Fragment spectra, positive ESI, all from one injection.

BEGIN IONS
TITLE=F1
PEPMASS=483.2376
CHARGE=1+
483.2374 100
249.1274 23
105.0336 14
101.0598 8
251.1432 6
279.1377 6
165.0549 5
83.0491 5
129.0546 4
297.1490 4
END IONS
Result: Best ion formula, uncertain: C28H35O7+. (p = 0.77). Retention 318 s.
Assigned peaks: 83.0491 = C5H7O+; 101.0598 = C5H9O2+; 105.0336 = C7H5O+; 129.0546 = C6H9O3+; 165.0549 = C9H9O3+; 249.1274 = C18H17O+; 251.1432 = C18H19O+; 279.1377 = C19H19O2+; 297.1490 = C19H21O3+; 483.2374 = C28H35O7+ precursor

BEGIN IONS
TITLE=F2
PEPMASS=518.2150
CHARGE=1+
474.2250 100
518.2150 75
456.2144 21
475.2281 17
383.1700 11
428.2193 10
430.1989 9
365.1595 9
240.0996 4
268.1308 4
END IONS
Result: Ion formula C28H33NNaO7+; adduct and structure open. Class: Cytochalasans. May be an in-source fragment. (p = 1.00). Retention 324 s.
Assigned peaks: 240.0996 = C13H15NNaO2+; 365.1595 = C19H25O7+; 383.1700 = C20H26NNaO5+•; 428.2193 = C26H31NNaO3+; 430.1989 = C25H29NNaO4+; 456.2144 = C27H31NNaO4+; 474.2250 = C27H33NNaO5+; 518.2150 = C28H33NNaO7+ precursor

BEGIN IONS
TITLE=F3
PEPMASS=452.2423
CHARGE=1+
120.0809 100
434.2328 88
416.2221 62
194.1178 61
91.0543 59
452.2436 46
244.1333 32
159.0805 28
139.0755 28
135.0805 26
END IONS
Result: Ion formula C27H34NO5+; adduct and structure open. May be an in-source fragment. (p = 0.99). Retention 324 s.
Assigned peaks: 91.0543 = C7H7+; 120.0809 = C8H10N+; 135.0805 = C9H11O+; 139.0755 = C8H11O2+; 159.0805 = C11H11O+; 194.1178 = C11H16NO2+; 244.1333 = C15H18NO2+; 416.2221 = C27H30NO3+; 434.2328 = C27H32NO4+; 452.2436 = C27H34NO5+ precursor

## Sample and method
Species: Alternaria
Instrument: Q Exactive
Preparation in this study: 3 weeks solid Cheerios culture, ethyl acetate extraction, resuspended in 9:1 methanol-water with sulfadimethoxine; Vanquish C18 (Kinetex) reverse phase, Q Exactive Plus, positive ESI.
Extract: ethyl acetate
Material: fungal culture extract
Time: 3 weeks
Method: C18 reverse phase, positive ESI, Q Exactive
Data set: Chemical and Genetic Fungal Diversity
Accession: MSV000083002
